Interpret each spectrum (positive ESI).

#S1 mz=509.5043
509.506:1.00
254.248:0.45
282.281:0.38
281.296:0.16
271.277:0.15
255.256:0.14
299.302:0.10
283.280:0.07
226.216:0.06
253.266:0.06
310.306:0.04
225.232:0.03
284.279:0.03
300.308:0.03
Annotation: Ion C32H65N2O2+, likely [M+H]+ of C32H64N2O2; structure open. Class: Fatty Acyls. Retention time: 798 s.
Peak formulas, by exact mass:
  509.506 precursor
  281.296 C18H37N2+
  254.248 C16H32NO+
  226.216 C14H28NO+
  225.232 C14H29N2+
Structure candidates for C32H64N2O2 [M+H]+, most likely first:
  0.50 N-[2-(tetradecanoylamino)ethyl]hexadecanamide, CCCCCCCCCCCCCCCC(=O)NCCNC(=O)CCCCCCCCCCCCC
  0.50 not listed

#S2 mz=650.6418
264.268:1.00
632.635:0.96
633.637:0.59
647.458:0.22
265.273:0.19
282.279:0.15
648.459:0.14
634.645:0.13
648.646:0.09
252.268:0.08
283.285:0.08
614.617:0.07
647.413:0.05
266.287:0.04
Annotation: Cer 18:1;O2/24:0, C42H83NO3, [M+H]+; ceramide by its class-specific fragments. Retention time: 796 s.
Peak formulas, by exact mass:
  632.635 C42H82NO2+ (H2O lost)
  614.617 C42H80NO+ (2 H2O lost)
  282.279 C18H36NO+
  264.268 C18H34N+
  252.268 C17H34N+

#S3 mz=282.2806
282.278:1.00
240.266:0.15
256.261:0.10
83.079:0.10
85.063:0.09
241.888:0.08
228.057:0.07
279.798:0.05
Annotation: The ion is C18H36NO+. May be an in-source fragment. Retention time: 781 s.
Peak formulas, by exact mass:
  282.278 precursor
  256.261 C16H34NO+ (C2H2 lost)
  240.266 C16H34N+ (C2H2O lost)
  85.063 C5H9O+

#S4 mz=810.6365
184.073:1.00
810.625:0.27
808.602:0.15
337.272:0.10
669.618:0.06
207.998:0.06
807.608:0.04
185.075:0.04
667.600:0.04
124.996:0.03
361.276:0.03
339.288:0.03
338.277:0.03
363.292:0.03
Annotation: The ion is C47H89NO7P+. Class: Glycerophospholipids. Retention time: 774 s.
Peak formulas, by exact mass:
  669.618 C45H81O3+
  337.272 C21H37O3+

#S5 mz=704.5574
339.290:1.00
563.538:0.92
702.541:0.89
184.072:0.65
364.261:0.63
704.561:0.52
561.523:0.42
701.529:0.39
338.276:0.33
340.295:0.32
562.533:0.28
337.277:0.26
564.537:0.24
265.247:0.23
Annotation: Ion formula probably C39H79NO7P+. Class: Glycerophospholipids. Retention time: 728 s.
Peak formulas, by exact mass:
  704.561 precursor
  564.537 C36H70NO3+
  563.538 C37H71O3+
  562.533 C33H73NO3P+
  561.523 C37H69O3+
  339.290 C21H39O3+

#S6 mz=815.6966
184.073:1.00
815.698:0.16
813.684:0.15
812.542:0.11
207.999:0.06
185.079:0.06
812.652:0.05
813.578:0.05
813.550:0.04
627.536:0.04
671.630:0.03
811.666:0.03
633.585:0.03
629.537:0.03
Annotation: Level 3: SM 42:1;O2 | C47H95N2O6P | [M+H]+. Retention time: 784 s.
Peak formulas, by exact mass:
  815.698 precursor
  207.999 C5H7NO6P+

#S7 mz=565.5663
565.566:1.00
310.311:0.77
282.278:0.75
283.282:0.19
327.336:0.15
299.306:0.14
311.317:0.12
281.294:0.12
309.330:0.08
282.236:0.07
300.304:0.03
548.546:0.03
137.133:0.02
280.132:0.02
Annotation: Ion C36H73N2O2+, likely [M+H]+ of C36H72N2O2; structure open. Retention time: 777 s.
Peak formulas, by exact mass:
  565.566 precursor
  327.336 C20H43N2O+
  310.311 C20H40NO+
  299.306 C18H39N2O+
  282.278 C18H36NO+
  281.294 C18H37N2+
Structure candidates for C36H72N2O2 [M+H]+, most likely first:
  0.53 N-[2-(hexadecanoylamino)ethyl]octadecanamide, CCCCCCCCCCCCCCCCCC(=O)NCCNC(=O)CCCCCCCCCCCCCCC
  0.47 not listed

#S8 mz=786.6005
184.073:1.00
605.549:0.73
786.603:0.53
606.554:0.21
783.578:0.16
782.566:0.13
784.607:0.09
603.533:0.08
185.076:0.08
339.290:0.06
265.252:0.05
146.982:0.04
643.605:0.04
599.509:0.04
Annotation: The ion is C44H85NO8P+. Class: Glycerophospholipids. Retention time: 772 s.
Peak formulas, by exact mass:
  786.603 precursor
  643.605 C43H79O3+
  605.549 C39H73O4+
  603.533 C39H71O4+
  339.290 C21H39O3+
  265.252 C18H33O+

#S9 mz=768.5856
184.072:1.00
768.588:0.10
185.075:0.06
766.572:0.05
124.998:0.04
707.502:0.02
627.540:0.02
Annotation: Level 3: PC O-36:4 | C44H82NO7P | [M+H]+. Retention time: 742 s.

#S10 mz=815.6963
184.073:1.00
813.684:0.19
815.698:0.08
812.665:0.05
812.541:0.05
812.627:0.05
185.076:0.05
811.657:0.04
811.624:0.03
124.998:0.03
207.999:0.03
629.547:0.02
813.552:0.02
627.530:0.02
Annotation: Lipid: SM 42:1;O2 (C47H95N2O6P, [M+H]+). Sum composition; the individual chains are not resolved. Retention time: 751 s.

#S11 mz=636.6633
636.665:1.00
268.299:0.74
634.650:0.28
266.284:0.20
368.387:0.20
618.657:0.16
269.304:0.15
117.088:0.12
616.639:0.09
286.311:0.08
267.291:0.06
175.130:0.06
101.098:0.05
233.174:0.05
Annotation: Ion C42H86NO2+, likely [M+H]+ of C42H85NO2; structure open. Retention time: 815 s.
Peak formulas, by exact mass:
  636.665 precursor
  618.657 C42H84NO+ (H2O lost)
  368.387 C24H50NO+
  286.311 C18H40NO+
  268.299 C18H38N+
  266.284 C18H36N+
Structure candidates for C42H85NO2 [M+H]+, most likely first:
  0.19 N-[(2S,3R)-3-hydroxyoctadecan-2-yl]tetracosanamide, CCCCCCCCCCCCCCCCCCCCCCCC(=O)NC(C)C(O)CCCCCCCCCCCCCCC
  0.07 N-(1-hydroxyoctadecan-2-yl)tetracosanamide, CCCCCCCCCCCCCCCCCCCCCCCC(=O)NC(CO)CCCCCCCCCCCCCCCC
  0.74 not listed

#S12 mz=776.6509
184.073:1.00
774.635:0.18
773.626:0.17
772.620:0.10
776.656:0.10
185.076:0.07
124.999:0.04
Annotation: Lipid: PC O-36:0 (C44H90NO7P, [M+H]+). Retention time: 753 s.
Peak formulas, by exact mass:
  776.656 precursor
  124.999 C2H6O4P+

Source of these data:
Species: Homo sapiens
Acquired on: maXis
This injection: a blank or control run
Method: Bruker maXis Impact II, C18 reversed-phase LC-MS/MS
Extract: ethyl acetate and methanol
Clinical group: cystic fibrosis
Material: sputum
Title: Longitudinal CF Sputum Samples
